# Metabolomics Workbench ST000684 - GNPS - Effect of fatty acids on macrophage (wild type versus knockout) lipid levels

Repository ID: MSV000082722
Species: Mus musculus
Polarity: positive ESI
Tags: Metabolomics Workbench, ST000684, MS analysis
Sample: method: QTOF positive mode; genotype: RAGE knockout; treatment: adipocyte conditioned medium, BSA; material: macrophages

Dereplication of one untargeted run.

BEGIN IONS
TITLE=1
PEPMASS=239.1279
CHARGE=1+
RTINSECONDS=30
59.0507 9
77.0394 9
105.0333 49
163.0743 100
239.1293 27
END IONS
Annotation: Ion C13H19O4+, likely [M+H]+ of C13H18O4; structure open. Likely class: Benzene and substituted derivatives.
Candidates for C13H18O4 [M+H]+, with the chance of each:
1-(2-hydroxypropoxy)propan-2-yl benzoate, CC(O)COCC(C)OC(=O)c1ccccc1 30%
3-(3-hydroxypropoxy)propyl benzoate, O=C(OCCCOCCCO)c1ccccc1 12%
2-(2-hydroxypropoxy)propyl benzoate, CC(O)COC(C)COC(=O)c1ccccc1 6%
1-(1-hydroxypropan-2-yloxy)propan-2-yl benzoate, CC(CO)OCC(C)OC(=O)c1ccccc1 6%
2-(1-hydroxypropan-2-yloxy)propyl benzoate, CC(CO)OC(C)COC(=O)c1ccccc1 3%
none of these 43%

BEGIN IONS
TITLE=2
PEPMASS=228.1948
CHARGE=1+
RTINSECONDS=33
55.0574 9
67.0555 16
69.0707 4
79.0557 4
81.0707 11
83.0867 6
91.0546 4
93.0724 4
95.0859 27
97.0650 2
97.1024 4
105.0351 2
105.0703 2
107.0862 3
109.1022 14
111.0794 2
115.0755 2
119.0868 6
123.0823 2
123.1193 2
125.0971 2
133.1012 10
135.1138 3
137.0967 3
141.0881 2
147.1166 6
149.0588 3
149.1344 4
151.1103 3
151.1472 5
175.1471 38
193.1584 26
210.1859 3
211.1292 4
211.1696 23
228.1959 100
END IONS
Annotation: The ion is C13H26NO2+. Likely class: Fatty Acyls.

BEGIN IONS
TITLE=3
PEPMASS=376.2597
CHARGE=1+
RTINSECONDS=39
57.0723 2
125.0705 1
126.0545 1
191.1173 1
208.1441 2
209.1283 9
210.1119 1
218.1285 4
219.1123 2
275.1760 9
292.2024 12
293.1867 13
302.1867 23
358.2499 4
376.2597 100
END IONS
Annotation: The ion is C21H34N3O3+. Likely class: Benzene and substituted derivatives.

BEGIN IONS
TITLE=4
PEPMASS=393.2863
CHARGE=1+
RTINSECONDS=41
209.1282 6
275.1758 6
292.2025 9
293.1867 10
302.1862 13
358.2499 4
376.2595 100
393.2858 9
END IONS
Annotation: The ion is C21H37N4O3+. Likely class: Benzene and substituted derivatives.

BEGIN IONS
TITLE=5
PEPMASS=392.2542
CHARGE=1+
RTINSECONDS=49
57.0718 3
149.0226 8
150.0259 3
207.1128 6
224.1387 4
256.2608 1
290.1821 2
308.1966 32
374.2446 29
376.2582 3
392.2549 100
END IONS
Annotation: The ion is C21H34N3O4+. Likely class: Benzene and substituted derivatives.

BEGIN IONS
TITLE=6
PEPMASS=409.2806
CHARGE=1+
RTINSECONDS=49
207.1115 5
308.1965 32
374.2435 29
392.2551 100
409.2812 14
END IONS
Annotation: Best ion formula, uncertain: C21H37N4O4+.

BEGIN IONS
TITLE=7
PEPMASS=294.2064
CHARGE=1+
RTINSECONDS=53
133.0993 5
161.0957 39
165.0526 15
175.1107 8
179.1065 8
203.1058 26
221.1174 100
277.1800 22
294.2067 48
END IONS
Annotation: The ion is C17H28NO3+. Likely class: Benzene and substituted derivatives.

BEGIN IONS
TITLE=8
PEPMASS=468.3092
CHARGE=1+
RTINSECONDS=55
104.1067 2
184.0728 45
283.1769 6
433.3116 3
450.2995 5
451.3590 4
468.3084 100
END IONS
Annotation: [M+H]+ of LPC 14:0, C22H46NO7P (rule-based lipid annotation).

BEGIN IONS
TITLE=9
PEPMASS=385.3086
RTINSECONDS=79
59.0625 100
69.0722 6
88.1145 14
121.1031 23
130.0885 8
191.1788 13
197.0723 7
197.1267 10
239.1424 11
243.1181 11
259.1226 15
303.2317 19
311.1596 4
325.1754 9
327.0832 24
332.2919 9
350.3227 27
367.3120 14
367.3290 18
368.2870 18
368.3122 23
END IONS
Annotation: Unassigned.

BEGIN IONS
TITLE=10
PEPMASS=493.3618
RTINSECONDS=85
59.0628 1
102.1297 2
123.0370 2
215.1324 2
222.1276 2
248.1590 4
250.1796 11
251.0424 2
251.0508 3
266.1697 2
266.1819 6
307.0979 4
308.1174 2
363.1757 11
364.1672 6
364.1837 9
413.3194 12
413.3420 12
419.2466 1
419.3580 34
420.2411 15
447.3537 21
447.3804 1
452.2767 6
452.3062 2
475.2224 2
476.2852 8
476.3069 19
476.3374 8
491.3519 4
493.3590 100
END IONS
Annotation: Not annotated.

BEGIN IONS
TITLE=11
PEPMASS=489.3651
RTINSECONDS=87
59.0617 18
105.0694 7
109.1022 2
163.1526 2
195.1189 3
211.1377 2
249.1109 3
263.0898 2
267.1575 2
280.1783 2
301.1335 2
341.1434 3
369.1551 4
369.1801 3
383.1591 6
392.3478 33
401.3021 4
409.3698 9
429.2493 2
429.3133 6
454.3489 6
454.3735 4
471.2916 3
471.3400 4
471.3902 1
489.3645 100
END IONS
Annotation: Unassigned.

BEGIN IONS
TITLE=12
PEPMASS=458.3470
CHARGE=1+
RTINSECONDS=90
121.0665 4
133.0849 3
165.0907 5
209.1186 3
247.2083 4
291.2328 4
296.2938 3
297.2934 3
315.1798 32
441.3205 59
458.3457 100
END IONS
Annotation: Ion C25H48NO6+, likely [M+NH4]+ of C25H44O6; structure open. Likely class: Benzene and substituted derivatives.
Candidates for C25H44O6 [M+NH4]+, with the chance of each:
CCCCCCC(C)(C)c1ccc(OCCOCCOCCOCCOCCO)cc1 50%
CCCCCCCCCc1ccc(OCCOCCOCCOCCOCCO)cc1 6%
CCC(C)CCC(CC)c1ccc(OCCOCCOCCOCCOCCO)cc1 4%
CCCCCC(C)(CC)c1ccc(OCCOCCOCCOCCOCCO)cc1 4%
none of these 36%

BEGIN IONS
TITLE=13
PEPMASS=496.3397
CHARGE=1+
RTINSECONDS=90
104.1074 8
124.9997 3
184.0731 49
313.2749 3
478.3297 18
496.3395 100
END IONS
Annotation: Lipid: LPC 16:0 (C24H50NO7P, [M+H]+).

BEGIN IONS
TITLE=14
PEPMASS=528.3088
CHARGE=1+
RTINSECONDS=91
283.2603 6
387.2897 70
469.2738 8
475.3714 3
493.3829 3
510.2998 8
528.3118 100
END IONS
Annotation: lysophosphatidylethanolamine; LPE 22:5; C27H46NO7P; [M+H]+.

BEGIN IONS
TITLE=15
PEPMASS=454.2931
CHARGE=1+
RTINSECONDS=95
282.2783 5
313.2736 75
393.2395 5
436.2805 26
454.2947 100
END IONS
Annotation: Level 3: LPE 16:0 | C21H44NO7P | [M+H]+. The spectrum gives chain length, not branching or attachment site.

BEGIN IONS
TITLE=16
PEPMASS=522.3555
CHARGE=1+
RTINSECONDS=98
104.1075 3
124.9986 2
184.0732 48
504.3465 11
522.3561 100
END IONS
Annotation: LPC 18:1, C26H52NO7P, [M+H]+; lysophosphatidylcholine by its class-specific fragments.

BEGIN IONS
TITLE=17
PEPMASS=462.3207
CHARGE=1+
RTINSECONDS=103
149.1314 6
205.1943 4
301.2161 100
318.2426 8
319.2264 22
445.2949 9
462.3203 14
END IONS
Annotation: The ion is C27H44NO5+.

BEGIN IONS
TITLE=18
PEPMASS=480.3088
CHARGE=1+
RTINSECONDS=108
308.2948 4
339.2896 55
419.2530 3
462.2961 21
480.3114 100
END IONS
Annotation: LPE 18:1, C23H46NO7P, [M+H]+; lysophosphatidylethanolamine by its class-specific fragments. The chain is known only by its carbons and double bonds.
